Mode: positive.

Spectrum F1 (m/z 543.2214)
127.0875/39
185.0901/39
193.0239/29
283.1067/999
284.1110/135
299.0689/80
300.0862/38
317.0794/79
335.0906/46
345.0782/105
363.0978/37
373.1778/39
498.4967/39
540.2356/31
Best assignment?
Composition C28H32N4NaO6+; not identified further. Confidence 0.91. Retention 1.5 min.
Peaks:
m/z 345.0782 C13H14N4NaO6+
m/z 299.0689 C20H11O3+

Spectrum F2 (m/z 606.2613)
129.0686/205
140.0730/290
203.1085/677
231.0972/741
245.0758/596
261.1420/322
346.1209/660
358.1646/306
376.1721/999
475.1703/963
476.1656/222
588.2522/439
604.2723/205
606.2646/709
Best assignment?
Ion C31H34F2N7O4+; neutral C31H33F2N7O4, RDBE 18; structure open. Retention 1.9 min.
Peaks:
m/z 606.2646 precursor
m/z 588.2522 C31H32F2N7O3+ (loss of H2O)
m/z 129.0686 C10H9+

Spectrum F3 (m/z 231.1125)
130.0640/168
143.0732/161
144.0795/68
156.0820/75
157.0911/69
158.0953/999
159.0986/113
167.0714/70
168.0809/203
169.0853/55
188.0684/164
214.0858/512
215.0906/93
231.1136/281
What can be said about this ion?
Formula C13H14N2O2, ion [M+H]+. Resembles Tetrahydroharman-3-carboxylic acid (CC1NC(C(=O)O)Cc2c1[nH]c1ccccc21) but not peak for peak; possibly an isomer. (Alkaloids and derivatives > Harmala alkaloids). Retention 1.7 min.
Peaks:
m/z 231.1136 precursor
m/z 214.0858 C13H12NO2+ (loss of NH3)
m/z 188.0684 C11H10NO2+ (loss of C2H5N)
m/z 168.0809 C12H10N+ (loss of CH5NO2)
m/z 158.0953 C11H12N+ (loss of C2H3NO2)
m/z 143.0732 C10H9N+•
m/z 130.0640 C9H8N+

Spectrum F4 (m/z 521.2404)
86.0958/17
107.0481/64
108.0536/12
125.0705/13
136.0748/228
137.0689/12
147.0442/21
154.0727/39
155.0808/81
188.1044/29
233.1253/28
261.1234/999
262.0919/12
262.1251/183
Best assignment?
Composition C28H33N4O6+; not identified further. Likely class: Carboxylic acids and derivatives. Confidence 1.00. Retention 1.5 min.
Peaks:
m/z 261.1234 C14H17N2O3+
m/z 155.0808 C7H11N2O2+
m/z 136.0748 C8H10NO+
m/z 107.0481 C7H7O+

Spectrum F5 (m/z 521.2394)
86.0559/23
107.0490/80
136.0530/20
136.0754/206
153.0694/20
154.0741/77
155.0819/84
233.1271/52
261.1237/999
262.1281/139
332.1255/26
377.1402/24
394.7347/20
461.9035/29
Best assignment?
Composition C28H33N4O6+; not identified further. Likely class: Carboxylic acids and derivatives. Confidence 1.00. Retention 1.6 min.
Peaks:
m/z 261.1237 C14H17N2O3+
m/z 233.1271 C13H17N2O2+
m/z 155.0819 C7H11N2O2+
m/z 136.0754 C8H10NO+
m/z 107.0490 C7H7O+

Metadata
Organism listed for the study: Homo sapiens
Instrument: maXis
Study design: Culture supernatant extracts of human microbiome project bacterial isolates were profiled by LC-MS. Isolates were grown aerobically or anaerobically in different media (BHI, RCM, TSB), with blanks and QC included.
This injection: setting: aerobic; material: culture supernatant; extract: SPE, 100% methanol elution; strain: Bacillus smithii 7 3 47FAA; medium: reinforced clostridial medium; method: C18 reverse phase, positive ESI, maXis Impact HD
Title: HMP cultures full set
Repository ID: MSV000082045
